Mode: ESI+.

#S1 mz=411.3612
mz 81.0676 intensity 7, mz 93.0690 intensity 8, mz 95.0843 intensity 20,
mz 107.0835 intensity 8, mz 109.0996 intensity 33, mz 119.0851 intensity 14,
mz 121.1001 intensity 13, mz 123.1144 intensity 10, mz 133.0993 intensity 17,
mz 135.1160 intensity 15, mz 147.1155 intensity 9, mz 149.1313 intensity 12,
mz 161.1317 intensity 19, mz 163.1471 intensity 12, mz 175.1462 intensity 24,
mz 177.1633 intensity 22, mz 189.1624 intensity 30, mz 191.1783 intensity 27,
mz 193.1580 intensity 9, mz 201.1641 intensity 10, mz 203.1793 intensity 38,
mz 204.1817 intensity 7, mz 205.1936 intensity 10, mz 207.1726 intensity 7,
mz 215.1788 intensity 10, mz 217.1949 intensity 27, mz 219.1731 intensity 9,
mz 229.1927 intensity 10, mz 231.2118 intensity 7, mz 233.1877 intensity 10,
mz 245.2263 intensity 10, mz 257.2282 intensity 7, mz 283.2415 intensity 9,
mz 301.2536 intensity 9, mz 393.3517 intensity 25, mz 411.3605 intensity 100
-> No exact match. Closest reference: Oleanolic acid, CC1(C)CCC2(C(=O)O)CCC3(C)C(=CCC4C5(C)CCC(O)C(C)(C)C5CCC43C)C2C1 ([M+H-H2O]+ 439.3571), shifted by -27.9949 (-CO). Ion formula C29H47O+. Treat the relationship as a lead only. Retention 392 s.
Fragment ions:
  411.3605 C29H47O+ (precursor)
  393.3517 C29H45+ loss of H2O
  245.2263 C18H29+
  233.1877 C16H25O+
  229.1927 C17H25+
  219.1731 C15H23O+
  217.1949 C16H25+
  215.1788 C16H23+
  207.1726 C14H23O+
  205.1936 C15H25+
  203.1793 C15H23+
  201.1641 C15H21+
  193.1580 C13H21O+
  191.1783 C14H23+
  189.1624 C14H21+
  177.1633 C13H21+
  175.1462 C13H19+
  163.1471 C12H19+
  161.1317 C12H17+
  149.1313 C11H17+
  147.1155 C11H15+
  135.1160 C10H15+
  121.1001 C9H13+
  119.0851 C9H11+
  109.0996 C8H13+
  95.0843 C7H11+
  93.0690 C7H9+

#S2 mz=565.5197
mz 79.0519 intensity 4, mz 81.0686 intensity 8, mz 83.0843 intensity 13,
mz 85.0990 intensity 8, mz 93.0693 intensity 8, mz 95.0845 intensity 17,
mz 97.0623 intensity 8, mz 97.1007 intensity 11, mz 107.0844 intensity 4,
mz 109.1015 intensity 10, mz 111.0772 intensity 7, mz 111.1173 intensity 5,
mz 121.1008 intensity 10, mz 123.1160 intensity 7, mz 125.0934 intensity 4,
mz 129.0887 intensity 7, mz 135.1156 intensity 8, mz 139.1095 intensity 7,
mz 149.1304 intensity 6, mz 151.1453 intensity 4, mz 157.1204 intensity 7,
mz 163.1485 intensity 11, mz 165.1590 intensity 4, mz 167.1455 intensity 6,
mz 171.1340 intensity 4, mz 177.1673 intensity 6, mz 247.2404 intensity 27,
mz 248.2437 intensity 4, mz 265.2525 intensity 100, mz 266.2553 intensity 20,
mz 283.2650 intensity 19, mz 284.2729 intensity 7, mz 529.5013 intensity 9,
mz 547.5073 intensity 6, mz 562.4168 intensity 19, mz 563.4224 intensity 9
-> The ion is C36H69O4+. Class: Fatty Acyls. Retention 421 s.
Fragment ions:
  547.5073 C36H67O3+ loss of H2O
  265.2525 C18H33O+
  247.2404 C18H31+
  135.1156 C10H15+
  123.1160 C9H15+
  121.1008 C9H13+
  111.1173 C8H15+
  109.1015 C8H13+
  97.1007 C7H13+
  95.0845 C7H11+
  93.0693 C7H9+
  83.0843 C6H11+
  81.0686 C6H9+

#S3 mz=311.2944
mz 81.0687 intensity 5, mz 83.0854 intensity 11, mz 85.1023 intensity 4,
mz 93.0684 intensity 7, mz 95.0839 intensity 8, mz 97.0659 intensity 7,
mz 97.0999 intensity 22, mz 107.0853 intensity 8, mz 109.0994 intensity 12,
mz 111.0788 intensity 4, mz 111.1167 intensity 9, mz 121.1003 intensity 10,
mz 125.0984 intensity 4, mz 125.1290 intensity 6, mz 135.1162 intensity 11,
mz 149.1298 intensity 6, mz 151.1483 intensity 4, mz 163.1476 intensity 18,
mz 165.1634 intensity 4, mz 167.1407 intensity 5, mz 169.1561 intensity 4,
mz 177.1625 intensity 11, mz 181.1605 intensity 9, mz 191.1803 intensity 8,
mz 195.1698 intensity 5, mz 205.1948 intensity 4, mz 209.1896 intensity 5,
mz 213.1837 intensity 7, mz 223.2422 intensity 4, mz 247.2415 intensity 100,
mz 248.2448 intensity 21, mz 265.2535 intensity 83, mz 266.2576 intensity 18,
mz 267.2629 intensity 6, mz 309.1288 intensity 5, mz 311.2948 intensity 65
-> Likely formula C20H38O2 ([M+H]+, ion C20H39O2+). Class: Fatty Acyls. Retention 414 s.
Fragment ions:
  311.2948 C20H39O2+ (precursor)
  247.2415 C18H31+ loss of C2H8O2
  223.2422 C16H31+ loss of C4H8O2
  213.1837 C13H25O2+ loss of C7H14
  209.1896 C14H25O+
  165.1634 C12H21+
  163.1476 C12H19+
  151.1483 C11H19+
  135.1162 C10H15+
  121.1003 C9H13+
  111.1167 C8H15+
  107.0853 C8H11+
  97.0999 C7H13+
  93.0684 C7H9+
  83.0854 C6H11+
  81.0687 C6H9+

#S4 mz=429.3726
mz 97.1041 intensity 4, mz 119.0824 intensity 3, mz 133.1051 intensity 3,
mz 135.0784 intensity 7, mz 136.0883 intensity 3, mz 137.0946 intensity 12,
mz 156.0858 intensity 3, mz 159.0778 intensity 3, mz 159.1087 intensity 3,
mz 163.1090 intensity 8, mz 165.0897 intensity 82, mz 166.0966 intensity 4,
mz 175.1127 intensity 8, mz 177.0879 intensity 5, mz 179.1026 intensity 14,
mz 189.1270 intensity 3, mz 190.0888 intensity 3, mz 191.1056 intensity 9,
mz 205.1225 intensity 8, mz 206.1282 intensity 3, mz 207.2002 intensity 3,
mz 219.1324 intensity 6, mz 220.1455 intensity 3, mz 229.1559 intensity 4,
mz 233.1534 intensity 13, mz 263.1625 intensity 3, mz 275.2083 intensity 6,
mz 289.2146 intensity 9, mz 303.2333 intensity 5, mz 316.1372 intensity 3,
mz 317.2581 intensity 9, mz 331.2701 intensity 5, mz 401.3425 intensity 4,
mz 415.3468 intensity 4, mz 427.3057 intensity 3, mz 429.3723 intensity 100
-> The ion is C29H49O2+. Retention 560 s.
Fragment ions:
  429.3723 C29H49O2+ (precursor)
  289.2146 C19H29O2+
  233.1534 C15H21O2+
  205.1225 C13H17O2+
  191.1056 C12H15O2+
  189.1270 C13H17O+
  165.0897 C10H13O2+
  137.0946 C9H13O+

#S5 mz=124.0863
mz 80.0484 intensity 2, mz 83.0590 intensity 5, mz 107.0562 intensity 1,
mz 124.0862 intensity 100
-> The ion is C6H10N3+. Retention 594 s.
Fragment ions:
  124.0862 C6H10N3+ (precursor)
  83.0590 C4H7N2+ loss of C2H3N
  80.0484 C5H6N+ loss of CH4N2

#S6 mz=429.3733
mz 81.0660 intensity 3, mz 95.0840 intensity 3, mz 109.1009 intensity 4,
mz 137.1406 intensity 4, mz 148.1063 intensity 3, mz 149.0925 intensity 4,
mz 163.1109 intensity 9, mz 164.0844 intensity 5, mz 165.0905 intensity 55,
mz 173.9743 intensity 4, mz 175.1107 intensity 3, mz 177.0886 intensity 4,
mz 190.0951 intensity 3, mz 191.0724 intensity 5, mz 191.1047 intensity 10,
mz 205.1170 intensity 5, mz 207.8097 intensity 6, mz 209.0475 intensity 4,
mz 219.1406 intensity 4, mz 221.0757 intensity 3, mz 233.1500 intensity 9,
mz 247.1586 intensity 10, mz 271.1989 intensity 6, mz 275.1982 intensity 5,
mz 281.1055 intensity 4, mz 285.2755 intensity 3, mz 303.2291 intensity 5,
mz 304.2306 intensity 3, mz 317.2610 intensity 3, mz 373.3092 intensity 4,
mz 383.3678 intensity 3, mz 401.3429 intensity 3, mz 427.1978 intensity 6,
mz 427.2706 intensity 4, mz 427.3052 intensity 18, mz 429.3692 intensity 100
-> The ion is C29H49O2+. Retention 562 s.
Fragment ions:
  429.3692 C29H49O2+ (precursor)
  383.3678 C28H47+ loss of CH2O2
  373.3092 C25H41O2+ loss of C4H8
  303.2291 C20H31O2+
  275.1982 C18H27O2+
  191.1047 C12H15O2+
  175.1107 C12H15O+
  165.0905 C10H13O2+
  163.1109 C11H15O+
  109.1009 C8H13+

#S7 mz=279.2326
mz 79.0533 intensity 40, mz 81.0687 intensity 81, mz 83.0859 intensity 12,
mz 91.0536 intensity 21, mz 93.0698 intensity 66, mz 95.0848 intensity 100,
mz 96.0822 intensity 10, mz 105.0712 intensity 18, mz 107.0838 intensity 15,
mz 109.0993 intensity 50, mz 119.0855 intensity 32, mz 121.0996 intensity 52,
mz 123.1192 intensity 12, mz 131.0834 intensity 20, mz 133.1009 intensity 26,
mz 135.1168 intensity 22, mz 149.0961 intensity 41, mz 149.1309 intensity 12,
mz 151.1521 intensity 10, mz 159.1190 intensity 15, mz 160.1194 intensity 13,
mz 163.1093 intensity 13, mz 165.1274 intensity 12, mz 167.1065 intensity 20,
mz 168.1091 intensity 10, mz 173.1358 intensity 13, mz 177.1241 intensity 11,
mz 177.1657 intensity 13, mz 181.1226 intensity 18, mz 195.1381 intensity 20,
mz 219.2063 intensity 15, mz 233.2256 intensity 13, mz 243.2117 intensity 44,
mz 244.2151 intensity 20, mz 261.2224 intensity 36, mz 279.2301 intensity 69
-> The ion is C18H31O2+. Retention 368 s.
Fragment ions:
  279.2301 C18H31O2+ (precursor)
  233.2256 C17H29+ loss of CH2O2
  195.1381 C12H19O2+ loss of C6H12
  181.1226 C11H17O2+ loss of C7H14
  167.1065 C10H15O2+
  165.1274 C11H17O+
  149.1309 C11H17+
  149.0961 C10H13O+
  135.1168 C10H15+
  133.1009 C10H13+
  121.0996 C9H13+
  119.0855 C9H11+
  95.0848 C7H11+
  93.0698 C7H9+
  91.0536 C7H7+
  83.0859 C6H11+
  81.0687 C6H9+
  79.0533 C6H7+

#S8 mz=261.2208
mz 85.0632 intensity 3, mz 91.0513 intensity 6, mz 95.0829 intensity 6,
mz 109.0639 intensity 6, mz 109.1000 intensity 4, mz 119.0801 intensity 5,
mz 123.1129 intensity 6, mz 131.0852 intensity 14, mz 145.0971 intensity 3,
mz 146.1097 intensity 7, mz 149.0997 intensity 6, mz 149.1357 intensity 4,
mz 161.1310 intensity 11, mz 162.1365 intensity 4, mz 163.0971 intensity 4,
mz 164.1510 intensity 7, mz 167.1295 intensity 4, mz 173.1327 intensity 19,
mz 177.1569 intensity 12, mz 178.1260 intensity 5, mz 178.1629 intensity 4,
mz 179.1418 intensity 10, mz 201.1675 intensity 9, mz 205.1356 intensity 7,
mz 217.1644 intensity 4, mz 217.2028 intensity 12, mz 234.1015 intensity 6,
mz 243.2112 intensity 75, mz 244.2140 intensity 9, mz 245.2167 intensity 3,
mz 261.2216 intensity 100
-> The ion is C18H29O+. Retention 368 s.
Fragment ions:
  261.2216 C18H29O+ (precursor)
  243.2112 C18H27+ loss of H2O
  179.1418 C12H19O+ loss of C6H10
  173.1327 C13H17+ loss of C5H12O
  161.1310 C12H17+
  131.0852 C10H11+
  109.1000 C8H13+
  109.0639 C7H9O+

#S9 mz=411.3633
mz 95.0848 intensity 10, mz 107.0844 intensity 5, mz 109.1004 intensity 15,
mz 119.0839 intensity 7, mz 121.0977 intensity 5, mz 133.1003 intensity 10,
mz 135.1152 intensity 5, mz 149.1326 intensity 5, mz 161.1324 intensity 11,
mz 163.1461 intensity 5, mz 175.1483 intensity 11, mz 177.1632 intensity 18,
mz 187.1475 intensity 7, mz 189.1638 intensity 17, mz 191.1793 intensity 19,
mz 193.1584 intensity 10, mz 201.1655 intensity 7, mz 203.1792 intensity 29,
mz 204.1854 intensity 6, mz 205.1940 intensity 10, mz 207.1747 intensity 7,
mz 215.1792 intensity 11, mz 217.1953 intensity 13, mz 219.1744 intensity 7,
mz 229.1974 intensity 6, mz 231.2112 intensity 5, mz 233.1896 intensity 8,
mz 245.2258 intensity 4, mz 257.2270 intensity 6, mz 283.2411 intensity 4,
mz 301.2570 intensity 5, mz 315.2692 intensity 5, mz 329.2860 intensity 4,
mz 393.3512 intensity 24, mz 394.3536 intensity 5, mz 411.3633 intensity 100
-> The ion is C29H47O+. Class: Prenol lipids. Retention 393 s.
Fragment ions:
  411.3633 C29H47O+ (precursor)
  393.3512 C29H45+ loss of H2O
  283.2411 C21H31+
  245.2258 C18H29+
  233.1896 C16H25O+
  219.1744 C15H23O+
  217.1953 C16H25+
  215.1792 C16H23+
  207.1747 C14H23O+
  205.1940 C15H25+
  203.1792 C15H23+
  193.1584 C13H21O+
  191.1793 C14H23+
  189.1638 C14H21+
  187.1475 C14H19+
  177.1632 C13H21+
  175.1483 C13H19+
  161.1324 C12H17+
  149.1326 C11H17+
  135.1152 C10H15+
  133.1003 C10H13+
  109.1004 C8H13+
  107.0844 C8H11+
  95.0848 C7H11+

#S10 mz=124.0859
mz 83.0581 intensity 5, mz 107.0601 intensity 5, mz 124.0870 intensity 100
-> The ion is C6H10N3+. Retention 550 s.
Fragment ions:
  124.0870 C6H10N3+ (precursor)
  107.0601 C6H7N2+ loss of NH3

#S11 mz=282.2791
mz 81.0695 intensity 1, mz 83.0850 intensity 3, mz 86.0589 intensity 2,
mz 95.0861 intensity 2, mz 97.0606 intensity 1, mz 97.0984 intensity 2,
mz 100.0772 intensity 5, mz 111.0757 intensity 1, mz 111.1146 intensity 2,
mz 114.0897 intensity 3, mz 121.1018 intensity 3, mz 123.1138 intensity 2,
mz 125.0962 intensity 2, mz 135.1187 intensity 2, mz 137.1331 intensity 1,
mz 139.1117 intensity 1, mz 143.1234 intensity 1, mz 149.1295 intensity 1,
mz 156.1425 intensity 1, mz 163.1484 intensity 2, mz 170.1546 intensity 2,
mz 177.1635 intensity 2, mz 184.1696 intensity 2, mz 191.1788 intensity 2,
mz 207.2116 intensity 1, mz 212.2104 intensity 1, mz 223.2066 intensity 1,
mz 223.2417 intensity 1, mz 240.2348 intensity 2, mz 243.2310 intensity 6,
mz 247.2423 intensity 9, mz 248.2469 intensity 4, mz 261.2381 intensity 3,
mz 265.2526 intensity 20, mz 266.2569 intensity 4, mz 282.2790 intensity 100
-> The ion is C18H36NO+. Retention 384 s.
Fragment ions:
  282.2790 C18H36NO+ (precursor)
  265.2526 C18H33O+ loss of NH3
  247.2423 C18H31+ loss of H2O + NH3
  223.2417 C16H31+ loss of C2H5NO
  184.1696 C11H22NO+ loss of C7H14
  139.1117 C9H15O+
  125.0962 C8H13O+
  95.0861 C7H11+
  86.0589 C4H8NO+
  83.0850 C6H11+
  81.0695 C6H9+

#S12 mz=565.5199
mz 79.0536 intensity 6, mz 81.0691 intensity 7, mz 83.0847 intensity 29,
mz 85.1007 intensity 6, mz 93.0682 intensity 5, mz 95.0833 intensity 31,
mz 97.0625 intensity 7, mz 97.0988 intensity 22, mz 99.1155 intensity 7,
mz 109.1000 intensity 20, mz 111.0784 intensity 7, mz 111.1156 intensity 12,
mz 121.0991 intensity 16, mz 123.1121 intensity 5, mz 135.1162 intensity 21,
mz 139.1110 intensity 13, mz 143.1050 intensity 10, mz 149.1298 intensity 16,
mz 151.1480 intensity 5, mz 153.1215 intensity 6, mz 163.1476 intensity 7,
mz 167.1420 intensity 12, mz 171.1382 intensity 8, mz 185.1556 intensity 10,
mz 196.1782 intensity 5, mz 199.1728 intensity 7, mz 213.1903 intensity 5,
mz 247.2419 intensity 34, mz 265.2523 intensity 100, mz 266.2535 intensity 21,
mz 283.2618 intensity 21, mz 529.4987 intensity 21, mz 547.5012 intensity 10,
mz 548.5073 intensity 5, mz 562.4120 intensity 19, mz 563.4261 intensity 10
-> The ion is C36H69O4+. Class: Fatty Acyls. Retention 420 s.
Fragment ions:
  529.4987 C36H65O2+ loss of 2 H2O
  283.2618 C18H35O2+
  265.2523 C18H33O+
  247.2419 C18H31+
  171.1382 C10H19O2+
  167.1420 C11H19O+
  163.1476 C12H19+
  151.1480 C11H19+
  143.1050 C8H15O2+
  139.1110 C9H15O+
  135.1162 C10H15+
  111.1156 C8H15+
  109.1000 C8H13+
  99.1155 C7H15+
  85.1007 C6H13+
  83.0847 C6H11+
  81.0691 C6H9+
  79.0536 C6H7+

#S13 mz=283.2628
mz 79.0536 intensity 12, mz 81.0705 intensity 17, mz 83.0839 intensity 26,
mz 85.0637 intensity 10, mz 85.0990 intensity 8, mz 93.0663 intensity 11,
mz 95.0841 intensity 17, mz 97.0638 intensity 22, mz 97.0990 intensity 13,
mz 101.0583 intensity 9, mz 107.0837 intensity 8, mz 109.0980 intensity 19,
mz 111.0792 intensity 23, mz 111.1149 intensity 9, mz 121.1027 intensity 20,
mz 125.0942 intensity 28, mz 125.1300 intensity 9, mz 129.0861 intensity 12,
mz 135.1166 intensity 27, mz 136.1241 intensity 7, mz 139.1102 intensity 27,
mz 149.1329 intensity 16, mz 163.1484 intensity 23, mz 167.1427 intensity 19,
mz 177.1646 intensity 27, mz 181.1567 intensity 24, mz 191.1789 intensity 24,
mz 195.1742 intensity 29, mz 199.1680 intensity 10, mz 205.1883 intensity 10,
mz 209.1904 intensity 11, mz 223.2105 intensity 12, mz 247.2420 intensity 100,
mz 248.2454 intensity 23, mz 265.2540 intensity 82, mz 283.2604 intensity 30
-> The ion is C18H35O2+. Class: Fatty Acyls. May be an in-source fragment. Retention 420 s.
Fragment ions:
  283.2604 C18H35O2+ (precursor)
  247.2420 C18H31+ loss of 2 H2O
  209.1904 C14H25O+ loss of C4H10O
  199.1680 C12H23O2+ loss of C6H12
  195.1742 C13H23O+ loss of C5H12O
  181.1567 C12H21O+
  167.1427 C11H19O+
  139.1102 C9H15O+
  135.1166 C10H15+
  111.0792 C7H11O+
  101.0583 C5H9O2+
  97.0638 C6H9O+
  95.0841 C7H11+
  85.0637 C5H9O+
  81.0705 C6H9+
  79.0536 C6H7+

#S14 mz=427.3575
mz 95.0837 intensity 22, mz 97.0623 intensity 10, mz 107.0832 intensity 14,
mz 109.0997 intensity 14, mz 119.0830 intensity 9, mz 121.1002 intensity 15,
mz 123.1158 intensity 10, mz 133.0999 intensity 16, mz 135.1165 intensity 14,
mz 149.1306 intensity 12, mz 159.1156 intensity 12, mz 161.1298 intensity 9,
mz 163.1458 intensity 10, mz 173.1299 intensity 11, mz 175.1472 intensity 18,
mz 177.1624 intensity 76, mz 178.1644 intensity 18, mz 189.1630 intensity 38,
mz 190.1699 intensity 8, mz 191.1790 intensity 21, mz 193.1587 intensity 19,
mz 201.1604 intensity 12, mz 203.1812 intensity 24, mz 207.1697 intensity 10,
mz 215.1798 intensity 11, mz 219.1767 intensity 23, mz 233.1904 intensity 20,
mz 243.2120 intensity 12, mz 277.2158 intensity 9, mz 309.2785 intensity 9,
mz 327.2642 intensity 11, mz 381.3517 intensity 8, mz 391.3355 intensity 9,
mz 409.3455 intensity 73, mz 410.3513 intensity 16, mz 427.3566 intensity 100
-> The ion is C29H47O2+. Retention 333 s.
Fragment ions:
  427.3566 C29H47O2+ (precursor)
  409.3455 C29H45O+ loss of H2O
  391.3355 C29H43+ loss of 2 H2O
  381.3517 C28H45+ loss of CH2O2
  309.2785 C20H37O2+
  277.2158 C18H29O2+
  233.1904 C16H25O+
  215.1798 C16H23+
  193.1587 C13H21O+
  191.1790 C14H23+
  190.1699 C14H22+•
  189.1630 C14H21+
  177.1624 C13H21+
  175.1472 C13H19+
  159.1156 C12H15+
  135.1165 C10H15+
  133.0999 C10H13+
  123.1158 C9H15+
  121.1002 C9H13+
  109.0997 C8H13+

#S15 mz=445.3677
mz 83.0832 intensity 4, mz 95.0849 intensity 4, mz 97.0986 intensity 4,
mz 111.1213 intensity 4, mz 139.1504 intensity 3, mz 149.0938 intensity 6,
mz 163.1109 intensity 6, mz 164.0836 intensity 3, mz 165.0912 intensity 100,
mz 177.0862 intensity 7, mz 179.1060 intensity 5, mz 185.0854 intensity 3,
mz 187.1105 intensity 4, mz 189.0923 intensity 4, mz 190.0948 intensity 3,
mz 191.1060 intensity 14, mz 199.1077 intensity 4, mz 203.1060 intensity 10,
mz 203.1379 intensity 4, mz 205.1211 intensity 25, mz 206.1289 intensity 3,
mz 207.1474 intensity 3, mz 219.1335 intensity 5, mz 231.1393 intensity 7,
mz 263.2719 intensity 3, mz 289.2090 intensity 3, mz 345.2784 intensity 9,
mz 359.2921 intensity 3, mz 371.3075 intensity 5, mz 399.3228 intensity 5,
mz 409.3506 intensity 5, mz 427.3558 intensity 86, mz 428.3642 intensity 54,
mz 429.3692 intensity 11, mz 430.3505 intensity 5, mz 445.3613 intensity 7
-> The ion is C29H49O3+. Class: Prenol lipids. Retention 448 s.
Fragment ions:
  445.3613 C29H49O3+ (precursor)
  428.3642 C29H48O2+•
  427.3558 C29H47O2+ loss of H2O
  399.3228 C27H43O2+ loss of C2H6O
  345.2784 C23H37O2+
  205.1211 C13H17O2+
  203.1060 C13H15O2+
  191.1060 C12H15O2+
  179.1060 C11H15O2+
  165.0912 C10H13O2+
  163.1109 C11H15O+
  95.0849 C7H11+

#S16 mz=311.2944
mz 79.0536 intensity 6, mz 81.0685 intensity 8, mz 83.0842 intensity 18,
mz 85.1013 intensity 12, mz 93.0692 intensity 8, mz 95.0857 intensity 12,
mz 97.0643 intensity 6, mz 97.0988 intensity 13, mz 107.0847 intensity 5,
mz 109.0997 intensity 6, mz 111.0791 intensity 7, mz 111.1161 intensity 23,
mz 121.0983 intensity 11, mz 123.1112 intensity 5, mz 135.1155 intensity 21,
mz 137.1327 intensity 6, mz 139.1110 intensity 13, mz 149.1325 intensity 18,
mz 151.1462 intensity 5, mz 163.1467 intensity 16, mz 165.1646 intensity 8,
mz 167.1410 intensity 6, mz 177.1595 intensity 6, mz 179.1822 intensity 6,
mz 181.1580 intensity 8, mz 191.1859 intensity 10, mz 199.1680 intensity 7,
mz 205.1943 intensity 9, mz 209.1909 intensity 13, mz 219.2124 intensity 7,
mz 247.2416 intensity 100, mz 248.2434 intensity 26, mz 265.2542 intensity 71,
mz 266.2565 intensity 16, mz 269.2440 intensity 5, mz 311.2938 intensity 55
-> Likely formula C20H38O2 ([M+H]+, ion C20H39O2+). Class: Fatty Acyls. Retention 415 s.
Fragment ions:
  311.2938 C20H39O2+ (precursor)
  247.2416 C18H31+ loss of C2H8O2
  199.1680 C12H23O2+
  181.1580 C12H21O+
  163.1467 C12H19+
  149.1325 C11H17+
  139.1110 C9H15O+
  137.1327 C10H17+
  135.1155 C10H15+
  111.1161 C8H15+
  111.0791 C7H11O+
  109.0997 C8H13+
  107.0847 C8H11+
  97.0643 C6H9O+
  95.0857 C7H11+
  93.0692 C7H9+
  85.1013 C6H13+
  83.0842 C6H11+
  81.0685 C6H9+
  79.0536 C6H7+

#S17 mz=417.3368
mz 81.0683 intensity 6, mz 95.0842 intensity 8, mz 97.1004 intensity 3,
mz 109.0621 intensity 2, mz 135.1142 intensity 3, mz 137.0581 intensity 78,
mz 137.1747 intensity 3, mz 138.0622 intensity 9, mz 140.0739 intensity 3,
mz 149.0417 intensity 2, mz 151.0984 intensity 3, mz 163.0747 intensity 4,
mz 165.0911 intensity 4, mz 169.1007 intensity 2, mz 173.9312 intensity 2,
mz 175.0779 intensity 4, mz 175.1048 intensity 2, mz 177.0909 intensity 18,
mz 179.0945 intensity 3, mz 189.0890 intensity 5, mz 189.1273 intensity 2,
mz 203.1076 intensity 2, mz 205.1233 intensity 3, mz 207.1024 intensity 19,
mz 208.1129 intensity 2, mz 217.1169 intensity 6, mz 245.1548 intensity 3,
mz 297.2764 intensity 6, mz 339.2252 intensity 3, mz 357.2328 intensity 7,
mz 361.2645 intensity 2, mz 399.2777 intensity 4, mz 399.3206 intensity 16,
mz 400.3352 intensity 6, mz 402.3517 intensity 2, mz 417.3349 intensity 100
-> The ion is C27H45O3+. Retention 331 s.
Fragment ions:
  417.3349 C27H45O3+ (precursor)
  297.2764 C19H37O2+
  189.0890 C12H13O2+
  177.0909 C11H13O2+
  165.0911 C10H13O2+
  163.0747 C10H11O2+
  137.0581 C8H9O2+
  95.0842 C7H11+

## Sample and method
Sample origin: Homo sapiens
Instrument: maXis
Run details: extract: methanol-water (1:1); method: reverse phase C18, ESI positive, maXis II; clinical group: healthy; material: feces
Study: twin study
Tags: fecal, NAFLD, twins
